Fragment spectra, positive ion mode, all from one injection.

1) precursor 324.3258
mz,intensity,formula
185.1310,5,
212.2058,5,
213.1653,5,
241.0811,5,
242.2485,20,C15H32NO+ (loss of C6H10)
268.2551,4,
284.2956,78,C18H38NO+ (loss of C3H4)
285.3000,5,
308.2487,4,
324.3253,100,C21H42NO+ (precursor)
Result: Ion formula C21H42NO+; adduct and structure open. tR 552 s.

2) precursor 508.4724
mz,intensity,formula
224.2370,100,C15H30N+
225.2407,17,
226.2522,13,C15H32N+
227.2572,1,
252.2680,4,
270.2428,21,C16H32NO2+
271.2473,4,
272.2586,2,
506.4723,2,
508.4798,2,
Result: Ion formula probably C32H62NO3+. tR 624 s.

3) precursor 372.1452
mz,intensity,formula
191.1439,6,
197.1320,2,
260.0194,31,C13H10NOS2+ (loss of C8H16)
261.0219,3,
262.0185,2,
316.0823,100,C17H18NOS2+ (loss of C4H8)
317.0845,13,
318.0804,7,
370.2215,2,
372.1442,47,C21H26NOS2+ (precursor)
Result: Likely formula C21H25NOS2 ([M+H]+, ion C21H26NOS2+). Likely class: Benzothiazoles. tR 497 s.
Structure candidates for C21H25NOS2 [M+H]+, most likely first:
  CC(C)(C)c1cc(Sc2nc3ccccc3s2)cc(C(C)(C)C)c1O (in silico), p=0.19
  CC(C)(C)c1cc(Sc2nc3ccccc3s2)c(O)c(C(C)(C)C)c1 (in silico), p=0.04
  other, p=0.77

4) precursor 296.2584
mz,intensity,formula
193.1019,17,
195.1217,6,
208.1214,5,
217.0976,7,
252.2695,100,C17H34N+ (loss of CO2)
253.1612,25,
253.1948,8,
253.2790,5,
255.1808,7,
265.0576,7,
Result: Ion formula C18H34NO2+; adduct and structure open. tR 378 s.

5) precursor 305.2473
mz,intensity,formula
175.1478,14,C13H19+ (loss of C7H14O2)
177.1635,23,C13H21+ (loss of C7H12O2)
178.1653,5,
189.1623,13,
193.0984,5,
201.1632,7,C15H21+ (loss of C5H12O2)
203.1798,41,C15H23+ (loss of C5H10O2)
204.1861,7,
259.2416,100,C19H31+ (loss of CH2O2)
260.2479,22,
Result: Likely formula C20H32O2 ([M+H]+, ion C20H33O2+). tR 494 s.
Structure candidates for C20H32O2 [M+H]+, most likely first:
  8(14)-Abietenic acid, CC(C)C1C=C2CCC3C(C)(C(=O)O)CCCC3(C)C2CC1, p=0.31
  Dihydroisopimaric acid, CCC1(C)CCC2C(=CCC3C(C)(C(=O)O)CCCC23C)C1, p=0.09
  C=CC(C)CCC1(C)C(C)CCC2C3(C)CCCC21OC3=O, p=0.03
  other, p=0.57

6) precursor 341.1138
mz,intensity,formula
175.1345,3,
206.0979,4,
226.0564,16,C13H10N2S+•
227.0596,1,
259.0356,100,C13H11N2S2+ (loss of C6H10)
260.0398,14,
261.0311,9,
308.1376,1,
341.1146,3,C19H21N2S2+ (precursor)
Result: Likely formula C19H20N2S2 ([M+H]+, ion C19H21N2S2+). Likely class: Benzothiazoles. tR 489 s.

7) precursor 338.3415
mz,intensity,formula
185.1323,1,
197.1295,1,
199.9666,3,
201.1267,2,
221.1332,1,
256.2630,100,C16H34NO+ (loss of C6H10)
257.2668,17,
336.2314,1,
336.3238,7,
338.3433,11,C22H44NO+ (precursor)
Result: Likely formula C22H43NO ([M+H]+, ion C22H44NO+). tR 544 s.
Structure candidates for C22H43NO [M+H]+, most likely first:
  N-cyclohexylhexadecanamide, CCCCCCCCCCCCCCCC(=O)NC1CCCCC1, p=0.34
  other, p=0.66

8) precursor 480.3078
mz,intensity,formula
244.1102,2,
247.2412,4,
265.2547,4,
266.2526,2,
308.2937,12,C20H38NO+ (loss of C3H9O6P)
309.2989,2,
325.2726,1,
339.2885,100,C21H39O3+ (loss of C2H8NO4P)
340.2922,19,
341.2909,4,
Result: LPE 18:1, C23H46NO7P, [M+H]+; lysophosphatidylethanolamine by its class-specific fragments. tR 392 s.

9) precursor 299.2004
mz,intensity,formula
182.1077,11,
197.1322,100,C15H17+ (loss of C5H10O2)
198.1351,16,
210.1395,12,C16H18+•
211.1478,54,C16H19+ (loss of C4H8O2)
212.1578,16,
223.1103,18,
253.1955,43,C19H25+ (loss of CH2O2)
254.1999,12,
281.1902,16,C20H25O+ (loss of H2O)
Result: Ion formula C20H27O2+; adduct and structure open. tR 418 s.

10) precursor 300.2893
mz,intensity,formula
183.1186,11,
185.0964,6,
220.1696,12,
252.2675,17,C17H34N+ (loss of CH4O2)
253.2703,10,
254.2836,100,C17H36N+ (loss of CH2O2)
255.2104,11,
255.2882,20,
281.1915,8,
282.2763,15,
Result: Ion formula C18H38NO2+; adduct and structure open. tR 395 s.

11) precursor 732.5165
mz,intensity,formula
247.2421,4,
265.2524,12,C18H33O+
266.2623,2,
308.2931,4,
327.2538,6,C19H35O4+
339.2903,10,C21H39O3+
591.4971,100,C37H67O5+ (loss of C2H8NO4P)
592.5012,35,
593.5065,7,
730.4058,2,
Result: Ion formula C39H75NO9P+; adduct and structure open. Likely class: Glycerophospholipids. tR 592 s.

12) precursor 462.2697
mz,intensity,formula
173.0806,41,C8H13O4+
211.1313,17,
217.1074,100,C10H17O5+
244.1120,9,C18H14N+
255.1586,67,C14H23O4+
345.1551,49,C16H25O8+ (loss of C6H15NO)
360.1696,8,
401.2150,14,C20H33O8+ (loss of C2H7NO)
445.2433,67,C22H37O9+ (loss of NH3)
446.2477,14,
Result: Likely formula C22H36O9 ([M+NH4]+, ion C22H40NO9+). Likely class: Carboxylic acids and derivatives. tR 350 s.

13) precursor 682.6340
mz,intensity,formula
245.2271,21,C18H29+
262.2530,100,C18H32N+
263.2477,20,
280.2643,98,C18H34NO+
298.2753,66,
384.3849,25,C24H50NO2+
646.6121,31,C42H80NO3+ (loss of 2 H2O)
647.6158,27,
664.6227,95,C42H82NO4+ (loss of H2O)
665.6236,46,
Result: Likely formula C42H83NO5 ([M+H]+, ion C42H84NO5+). tR 631 s.

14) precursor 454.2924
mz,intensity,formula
205.0842,1,
229.1464,1,
239.2368,2,
257.2523,1,
282.2810,15,
283.2820,2,
313.2735,100,C19H37O3+ (loss of C2H8NO4P)
314.2776,18,
315.2801,3,
Result: [M+H]+ of LPE 16:0, C21H44NO7P (rule-based lipid annotation). tR 389 s.

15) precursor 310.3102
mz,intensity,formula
197.1306,1,
199.1514,1,
211.1532,2,
223.1455,2,
228.2317,100,C14H30NO+ (loss of C6H10)
229.2350,17,
230.2471,1,
239.1793,1,
308.2958,4,
310.3102,10,C20H40NO+ (precursor)
Result: Likely formula C20H39NO ([M+H]+, ion C20H40NO+). tR 513 s.
Structure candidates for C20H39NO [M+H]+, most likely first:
  N-cyclohexyltetradecanamide, CCCCCCCCCCCCCC(=O)NC1CCCCC1, p=0.16
  other, p=0.84

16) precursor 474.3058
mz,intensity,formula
193.1249,9,
211.1332,100,C12H19O3+
212.1378,8,
221.0839,4,
229.1433,57,C12H21O4+
230.1478,6,
311.2257,4,
339.1800,14,
413.1460,10,
439.2690,6,C24H39O7+ (loss of H2O + NH3)
Result: Ion formula C24H44NO8+; adduct and structure open. tR 409 s.

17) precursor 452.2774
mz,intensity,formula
197.0980,3,
219.2152,4,
232.0881,4,
238.2275,7,
280.2633,17,C18H34NO+ (loss of C3H9O6P)
281.2662,8,
311.2574,100,C19H35O3+ (loss of C2H8NO4P)
312.2660,15,
313.2571,3,
368.2074,6,
Result: Level 3: LPE 16:1 | C21H42NO7P | [M+H]+. tR 365 s.

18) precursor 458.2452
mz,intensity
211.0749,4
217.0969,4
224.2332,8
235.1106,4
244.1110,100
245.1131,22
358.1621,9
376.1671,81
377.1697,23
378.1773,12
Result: Unknown. tR 333 s.

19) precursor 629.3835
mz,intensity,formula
187.1109,23,C13H15O+
188.1152,4,
199.1114,1,
213.1286,1,
227.1434,1,
269.1891,5,C19H25O+
270.1948,1,
315.1951,100,C20H27O3+
316.1985,20,
317.2040,3,
Result: Ion formula C40H53O6+; adduct and structure open. Likely class: Prenol lipids. tR 380 s.

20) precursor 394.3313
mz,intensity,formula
174.1465,11,
205.1016,8,
215.0837,8,
217.0996,7,
247.0754,8,
261.2209,14,C18H29O+ (loss of C6H15NO2)
316.2124,7,
376.3212,81,C24H42NO2+ (loss of H2O)
377.3241,17,
394.3311,100,C24H44NO3+ (precursor)
Result: Ion formula C24H44NO3+; adduct and structure open. tR 359 s.

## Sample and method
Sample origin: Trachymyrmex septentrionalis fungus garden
Mass spectrometer: maXis
Study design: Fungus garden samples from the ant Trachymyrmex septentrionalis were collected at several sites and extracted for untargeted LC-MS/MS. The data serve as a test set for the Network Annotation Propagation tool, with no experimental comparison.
Run details: method: C18 reversed phase, ESI, maXis Q-TOF; extract: dichloromethane/methanol; material: fungus garden
Project: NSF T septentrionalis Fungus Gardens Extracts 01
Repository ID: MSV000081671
